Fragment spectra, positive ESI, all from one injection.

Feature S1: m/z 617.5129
55.055 (31) [C4H7+] 57.070 (18) [C4H9+] 67.054 (67) [C5H7+] 69.070 (33) [C5H9+]
71.086 (12) [C5H11+] 79.054 (31) [C6H7+] 81.070 (100) [C6H9+] 83.086 (22) [C6H11+]
87.092 (4) 91.054 (20) [C7H7+] 93.070 (55) [C7H9+] 95.085 (62) [C7H11+]
97.101 (13) [C7H13+] 105.070 (24) [C8H9+] 107.085 (36) [C8H11+] 109.101 (28) [C8H13+]
119.085 (21) [C9H11+] 121.101 (25) [C9H13+] 123.117 (12) [C9H15+] 131.085 (6) [C10H11+]
133.101 (13) [C10H13+] 134.941 (4) 135.117 (12) [C10H15+] 145.101 (7) [C11H13+]
147.117 (5) [C11H15+] 149.132 (6) [C11H17+] 157.101 (4) [C12H13+] 161.133 (7) [C12H17+]
173.132 (5) [C13H17+] 187.149 (6) 303.268 (4) 335.259 (7)
339.289 (8) 525.465 (5) 599.500 (13) 617.513 (83) [C39H69O5+ (precursor)]
Interpretation: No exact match. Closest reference: DG 36:2 ([M+H]+ 621.5453), shifted by -4.0313 (-H4). (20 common, 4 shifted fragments) Likely C39H68O5, observed as [M+H]+. Most simply four fewer hydrogens (two more double bonds or rings), position undetermined. The formula is firmer than the structure. RT 256 s.

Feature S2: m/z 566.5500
55.055 (5) [C4H7+] 56.050 (8) [C3H6N+] 57.070 (5) [C4H9+] 60.045 (3)
67.054 (8) [C5H7+] 69.070 (5) [C5H9+] 79.054 (7) [C6H7+] 81.070 (7) [C6H9+]
82.065 (33) [C5H8N+] 83.086 (3) 93.070 (6) [C7H9+] 95.085 (6) [C7H11+]
96.081 (8) [C6H10N+] 104.107 (5) 252.268 (8) [C17H34N+] 264.269 (100) [C18H34N+]
280.300 (5) [C19H38N+] 282.279 (9) [C18H36NO+] 292.300 (56) [C20H38N+] 310.311 (5) [C20H40NO+]
518.531 (3) 530.533 (5) 548.540 (15) [C36H70NO2+]
Interpretation: Level 3: Cer 36:1;O2 | C36H71NO3 | [M+H]+. RT 256 s.

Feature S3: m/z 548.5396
55.055 (3) 56.050 (6) [C3H6N+] 57.070 (4) 60.045 (2)
67.054 (6) [C5H7+] 69.070 (4) 71.086 (2) 79.054 (6) [C6H7+]
81.070 (6) [C6H9+] 82.065 (30) [C5H8N+] 83.085 (3) 93.070 (5) [C7H9+]
95.086 (5) [C7H11+] 96.081 (6) [C6H10N+] 107.086 (2) 109.101 (2)
252.269 (8) [C17H34N+] 264.269 (100) [C18H34N+] 280.300 (4) 282.279 (11) [C18H36NO+]
292.300 (52) [C20H38N+] 310.310 (5) [C20H40NO+] 518.529 (2) 530.530 (4)
548.540 (12) [C36H70NO2+ (precursor)]
Interpretation: The ion is C36H70NO2+. Co-elutes with S2, which gives this ion as a fragment: possibly formed in the source. RT 258 s.

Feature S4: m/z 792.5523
55.055 (14) [C4H7+] 57.070 (33) [C4H9+] 65.039 (4) 67.054 (43) [C5H7+]
69.070 (12) [C5H9+] 71.086 (19) [C5H11+] 79.054 (35) [C6H7+] 81.070 (33) [C6H9+]
83.086 (8) [C6H11+] 85.101 (10) [C6H13+] 86.096 (5) [C5H12N+] 91.054 (54) [C7H7+]
93.070 (25) [C7H9+] 95.049 (6) [C6H7O+] 95.086 (32) [C7H11+] 97.101 (7) [C7H13+]
105.070 (23) [C8H9+] 107.085 (8) [C8H11+] 109.101 (11) [C8H13+] 115.054 (4)
117.070 (18) [C9H9+] 119.086 (14) [C9H11+] 121.101 (4) [C9H13+] 123.117 (4) [C9H15+]
128.062 (3) 129.070 (8) [C10H9+] 131.086 (15) [C10H11+] 133.101 (6) [C10H13+]
143.085 (6) [C11H11+] 145.101 (7) [C11H13+] 159.117 (4) 184.073 (14) [C5H15NO4P+]
310.310 (5) [C20H40NO+] 341.305 (7) [C21H41O3+] 354.278 (4) 651.534 (100) [C43H71O4+]
Interpretation: The ion is C45H79NO8P+. Class: Glycerophospholipids. RT 258 s.

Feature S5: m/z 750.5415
55.055 (20) 57.034 (11) 57.070 (13) 67.054 (69) [C5H7+]
69.034 (8) 69.070 (22) 71.086 (7) 79.054 (55) [C6H7+]
81.070 (53) [C6H9+] 83.086 (10) [C6H11+] 91.054 (72) [C7H7+] 93.070 (46) [C7H9+]
95.049 (9) 95.086 (42) [C7H11+] 97.065 (9) [C6H9O+] 105.070 (36) [C8H9+]
107.086 (21) [C8H11+] 109.101 (12) [C8H13+] 117.070 (17) [C9H9+] 119.086 (30) [C9H11+]
121.101 (14) [C9H13+] 129.070 (8) 131.086 (19) [C10H11+] 133.101 (16) [C10H13+]
135.117 (8) [C10H15+] 143.085 (6) 145.101 (10) [C11H13+] 147.117 (7)
203.179 (9) [C15H23+] 266.284 (13) 292.300 (8) [C20H38N+] 361.274 (72) [C23H37O3+]
364.261 (30) [C18H39NO4P+] 387.289 (100) [C25H39O3+] 390.277 (30) [C20H41NO4P+] 609.524 (9) [C41H69O3+]
Interpretation: Level 3: C43H76NO7P | [M+H]+ | PE O-38:6 or isomer. Class: ether phosphatidylethanolamine. RT 260 s.

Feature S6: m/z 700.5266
55.055 (18) [C4H7+] 57.034 (8) [C3H5O+] 57.070 (6) [C4H9+] 67.054 (33) [C5H7+]
69.034 (3) 69.070 (20) [C5H9+] 71.086 (3) 79.054 (13) [C6H7+]
81.070 (34) [C6H9+] 83.086 (12) [C6H11+] 84.081 (3) 91.054 (7) [C7H7+]
93.070 (14) [C7H9+] 95.086 (27) [C7H11+] 97.065 (5) [C6H9O+] 97.101 (5) [C7H13+]
105.070 (5) [C8H9+] 107.086 (6) [C8H11+] 109.101 (9) [C8H13+] 119.086 (3)
121.102 (5) [C9H13+] 123.117 (4) [C9H15+] 133.101 (3) 135.117 (3)
263.237 (2) 266.285 (10) [C18H36N+] 279.269 (4) 311.258 (3)
313.274 (4) [C19H37O3+] 337.274 (100) [C21H37O3+] 364.261 (29) [C18H39NO4P+] 559.509 (4) [C37H67O3+]
Interpretation: The ion is C39H75NO7P+. Class: Glycerophospholipids. RT 263 s.

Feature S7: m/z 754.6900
55.055 (8) [C4H7+] 57.070 (9) [C4H9+] 60.045 (100) [C2H6NO+] 67.054 (9) [C5H7+]
69.070 (8) [C5H9+] 71.086 (5) [C5H11+] 72.045 (4) 79.054 (5) [C6H7+]
81.070 (11) [C6H9+] 83.086 (7) [C6H11+] 85.101 (3) 86.097 (6) [C5H12N+]
91.054 (3) 93.070 (4) 95.086 (9) [C7H11+] 97.101 (4)
105.070 (2) 107.085 (3) 109.101 (3) 119.086 (3)
121.101 (3) 125.000 (6) 184.074 (26) [C9H12O4+•] 290.284 (9) [C20H36N+]
291.268 (3) 308.295 (19) [C20H38NO+] 326.305 (27) [C20H40NO2+] 393.373 (3)
613.534 (4) 736.679 (2)
Interpretation: The ion is best explained as C46H92NO6+. RT 264 s.

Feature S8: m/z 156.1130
55.054 (8) [C4H7+] 56.050 (16) [C3H6N+] 58.065 (12) [C3H8N+] 59.061 (6) [C2H7N2+]
68.050 (3) 69.045 (48) [C3H5N2+] 69.070 (3) 70.065 (18) [C4H8N+]
71.060 (6) [C3H7N2+] 72.081 (11) [C4H10N+] 73.076 (3) 81.045 (6) [C4H5N2+]
84.081 (3) 85.040 (6) [C3H5N2O+] 85.076 (7) [C4H9N2+] 95.060 (3)
96.081 (5) [C6H10N+] 97.076 (20) [C5H9N2+] 98.047 (23) 98.060 (6) [C5H8NO+]
98.071 (3) 98.096 (35) [C6H12N+] 110.071 (100) [C5H8N3+] 111.092 (15) [C6H11N2+]
112.087 (17) [C5H10N3+] 113.071 (8) [C5H9N2O+] 113.107 (13) [C6H13N2+] 114.066 (27) [C4H8N3O+]
114.103 (9) [C5H12N3+] 115.106 (6) 138.103 (7) [C7H12N3+] 138.127 (3)
139.074 (17) 139.085 (4) 139.123 (19) 156.113 (18) [C7H14N3O+ (precursor)]
Interpretation: The ion is C7H14N3O+. RT 265 s.

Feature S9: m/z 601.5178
55.055 (45) [C4H7+] 57.070 (13) [C4H9+] 65.039 (3) 67.054 (90) [C5H7+]
69.070 (40) [C5H9+] 71.086 (5) [C5H11+] 79.054 (29) [C6H7+] 81.070 (96) [C6H9+]
83.049 (2) 83.086 (26) [C6H11+] 91.054 (17) [C7H7+] 93.070 (35) [C7H9+]
95.086 (82) [C7H11+] 97.065 (2) 97.101 (13) [C7H13+] 105.070 (10) [C8H9+]
107.085 (16) [C8H11+] 109.101 (29) [C8H13+] 111.081 (2) 111.117 (2)
119.086 (8) [C9H11+] 121.101 (17) [C9H13+] 123.117 (8) [C9H15+] 133.101 (3)
135.117 (13) [C10H15+] 137.133 (3) 147.118 (2) 149.133 (5) [C11H17+]
161.133 (2) 263.237 (7) [C18H31O+] 265.253 (8) [C18H33O+] 545.493 (3)
601.519 (100) [C39H69O4+ (precursor)]
Interpretation: C39H69O4+; most likely C39H70O5 as [M+H-H2O]+. No structure assigned. Class: Glycerolipids. RT 268 s.

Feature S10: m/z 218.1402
59.060 (7) [C2H7N2+] 70.065 (27) [C4H8N+] 81.045 (11) [C4H5N2+] 95.060 (27) [C5H7N2+]
97.076 (9) [C5H9N2+] 107.061 (7) [C6H7N2+] 108.056 (9) [C5H6N3+] 109.076 (11) [C6H9N2+]
110.071 (10) [C5H8N3+] 122.071 (9) [C6H8N3+] 124.087 (8) [C6H10N3+] 125.980 (14)
132.965 (7) 134.071 (11) [C7H8N3+] 135.067 (8) [C6H7N4+] 136.087 (33) [C7H10N3+]
148.087 (12) [C8H10N3+] 148.996 (8) 149.083 (9) [C7H9N4+] 150.103 (9) [C8H12N3+]
159.066 (8) [C8H7N4+] 160.087 (26) [C9H10N3+] 163.097 (6) 175.098 (15) [C9H11N4+]
176.093 (11) [C8H10N5+] 176.118 (9) [C10H14N3+] 177.011 (7) 177.027 (7)
177.076 (10) 177.113 (27) 180.077 (32) 194.017 (8)
195.022 (17) 195.038 (8) 201.114 (8) [C11H13N4+] 218.140 (100) [C11H16N5+ (precursor)]
Interpretation: The ion is C11H16N5+. Another ion of the same compound would help confirm this. RT 269 s.

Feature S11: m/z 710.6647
55.055 (7) [C4H7+] 57.070 (5) [C4H9+] 60.045 (100) [C2H6NO+] 67.054 (9) [C5H7+]
69.070 (7) [C5H9+] 71.086 (3) 72.044 (3) 79.054 (4) [C6H7+]
81.070 (8) [C6H9+] 82.065 (3) 83.086 (5) [C6H11+] 93.070 (4)
95.086 (7) [C7H11+] 97.101 (4) 107.086 (3) 109.101 (3)
121.101 (2) 262.253 (2) 264.268 (4) 280.265 (4)
290.285 (6) [C20H36N+] 291.268 (3) 292.299 (2) 298.274 (4) [C18H36NO2+]
308.295 (15) [C20H38NO+] 326.306 (11) [C20H40NO2+] 674.644 (3) 692.655 (4)
Interpretation: The ion is C44H88NO5+. Class: Sphingolipids. RT 272 s.

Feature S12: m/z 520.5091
55.054 (2) 56.050 (4) 57.070 (2) 67.054 (4) [C5H7+]
69.070 (2) 79.054 (5) [C6H7+] 81.070 (4) 82.065 (18) [C5H8N+]
93.070 (4) 95.086 (3) 96.081 (4) [C6H10N+] 252.269 (8) [C17H34N+]
264.269 (100) [C18H34N+] 282.279 (10) [C18H36NO+] 520.510 (8) [C34H66NO2+ (precursor)]
Interpretation: Fragments are those of a ceramide. Mass fits Cer 18:1;O2/16:0, C34H67NO3, as [M+H-H2O]+. RT 275 s.

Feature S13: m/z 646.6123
55.055 (5) [C4H7+] 56.050 (6) [C3H6N+] 57.070 (3) 67.054 (9) [C5H7+]
69.070 (4) 70.065 (2) 79.054 (6) [C6H7+] 81.070 (9) [C6H9+]
82.065 (30) [C5H8N+] 91.054 (3) 93.070 (6) [C7H9+] 95.073 (2)
95.085 (8) [C7H11+] 96.081 (5) [C6H10N+] 107.085 (3) 109.101 (3)
121.101 (2) 250.253 (5) [C17H32N+] 252.269 (8) [C17H34N+] 262.253 (59) [C18H32N+]
264.269 (100) [C18H34N+] 280.263 (6) [C18H34NO+] 282.279 (10) [C18H36NO+] 610.588 (4)
628.602 (9) [C42H78NO2+]
Interpretation: Lipid: Cer 42:3;O2 (C42H79NO3, [M+H]+). RT 282 s.

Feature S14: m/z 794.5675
57.070 (34) [C4H9+] 65.039 (4) [C5H5+] 67.054 (40) [C5H7+] 69.070 (17) [C5H9+]
71.086 (23) [C5H11+] 79.054 (23) [C6H7+] 81.070 (33) [C6H9+] 82.065 (7) [C5H8N+]
83.086 (10) [C6H11+] 85.076 (34) 85.101 (12) [C6H13+] 86.079 (3)
86.096 (14) [C5H12N+] 91.054 (47) [C7H7+] 93.070 (22) [C7H9+] 95.049 (6) [C6H7O+]
95.086 (30) [C7H11+] 97.101 (7) [C7H13+] 105.070 (24) [C8H9+] 107.085 (6) [C8H11+]
109.101 (13) [C8H13+] 117.070 (11) [C9H9+] 119.086 (15) [C9H11+] 121.101 (6) [C9H13+]
125.000 (9) [C2H6O4P+] 129.070 (6) [C10H9+] 131.086 (9) [C10H11+] 133.101 (7) [C10H13+]
145.101 (5) [C11H13+] 184.073 (38) [C5H15NO4P+] 264.269 (39) [C18H34N+] 292.301 (5) [C20H38N+]
310.310 (5) [C20H40NO+] 341.304 (6) [C21H41O3+] 356.294 (5) [C24H38NO+] 653.550 (100) [C43H73O4+]
Interpretation: The ion is C45H81NO8P+. RT 290 s.

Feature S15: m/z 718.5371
55.055 (16) [C4H7+] 57.070 (28) [C4H9+] 60.045 (11) [C2H6NO+] 67.054 (24) [C5H7+]
69.070 (22) [C5H9+] 71.086 (17) [C5H11+] 79.054 (4) 81.070 (27) [C6H9+]
83.086 (19) [C6H11+] 85.101 (10) [C6H13+] 86.096 (2) 93.070 (8) [C7H9+]
95.086 (31) [C7H11+] 97.101 (12) [C7H13+] 107.086 (3) 109.101 (10) [C8H13+]
121.101 (4) 135.117 (6) [C10H15+] 184.073 (14) [C5H15NO4P+] 282.280 (2)
290.286 (2) 292.299 (3) 308.295 (7) [C20H38NO+] 326.303 (2)
365.377 (3) 393.372 (2) 577.519 (100) [C37H69O4+]
Interpretation: The ion is C39H77NO8P+. Class: Glycerophospholipids. RT 291 s.

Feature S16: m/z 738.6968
55.055 (7) [C4H7+] 57.070 (7) [C4H9+] 60.045 (100) [C2H6NO+] 67.054 (11) [C5H7+]
69.070 (7) [C5H9+] 74.096 (10) [C4H12N+] 79.054 (5) [C6H7+] 81.070 (8) [C6H9+]
83.085 (4) [C6H11+] 91.054 (4) [C7H7+] 93.070 (5) [C7H9+] 95.086 (9) [C7H11+]
109.101 (4) [C8H13+] 121.101 (3) 184.074 (3) 290.284 (9) [C20H36N+]
291.269 (4) [C20H35O+] 308.295 (25) [C20H38NO+] 326.305 (20) [C20H40NO2+] 361.273 (4)
702.672 (3)
Interpretation: The ion is C46H92NO5+. RT 294 s.

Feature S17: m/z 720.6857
55.055 (5) [C4H7+] 57.070 (6) [C4H9+] 58.065 (27) [C3H8N+] 60.045 (100) [C2H6NO+]
67.054 (7) [C5H7+] 69.070 (7) [C5H9+] 71.086 (3) 72.044 (4)
79.054 (3) 81.070 (8) [C6H9+] 82.065 (2) 83.085 (5) [C6H11+]
86.096 (7) [C5H12N+] 91.054 (2) 93.070 (4) [C7H9+] 95.085 (6) [C7H11+]
97.101 (3) 107.086 (3) 109.101 (4) 121.101 (3)
125.000 (5) 184.073 (24) [C9H12O4+•] 185.077 (2) 290.284 (8) [C20H36N+]
291.268 (4) 292.301 (3) 308.295 (23) [C20H38NO+] 326.305 (20) [C20H40NO2+]
394.405 (2) 579.524 (3) 702.679 (4) 720.686 (2) [C46H90NO4+ (precursor)]
Interpretation: Tentative composition C46H90NO4+. Another ion of the same compound would help confirm this. RT 296 s.

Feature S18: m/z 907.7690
65.039 (1) 67.054 (24) [C5H7+] 69.070 (19) [C5H9+] 71.002 (2)
71.086 (2) [C5H11+] 79.055 (11) [C6H7+] 81.070 (29) [C6H9+] 83.049 (2) [C5H7O+]
83.085 (12) [C6H11+] 85.101 (2) [C6H13+] 91.055 (6) [C7H7+] 93.070 (11) [C7H9+]
95.085 (25) [C7H11+] 96.089 (1) 97.101 (8) [C7H13+] 105.070 (1)
107.086 (6) [C8H11+] 109.101 (9) [C8H13+] 111.117 (1) 121.101 (8) [C9H13+]
123.117 (2) [C9H15+] 133.102 (2) [C10H13+] 135.118 (6) [C10H15+] 149.133 (2) [C11H17+]
184.075 (1) 202.161 (1) 248.073 (1) 298.138 (1)
314.728 (1) 339.019 (1) 603.540 (5) 623.507 (2)
625.515 (19) [C39H70NaO4+] 627.534 (2) 816.974 (1) 907.771 (100) [C57H104NaO6+ (precursor)]
Interpretation: Tentative composition C57H104NaO6+. RT 299 s.

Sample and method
Species: Mus musculus
Acquired on: Q Exactive
Study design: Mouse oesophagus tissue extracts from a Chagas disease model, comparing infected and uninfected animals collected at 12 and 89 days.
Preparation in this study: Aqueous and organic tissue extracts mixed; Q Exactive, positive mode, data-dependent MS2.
This injection: extract: aqueous and organic extracts mixed; method: Q Exactive, positive mode, ddMS2; material: oesophagus tissue
Data set: Mice GIMap Oesophagus Positive
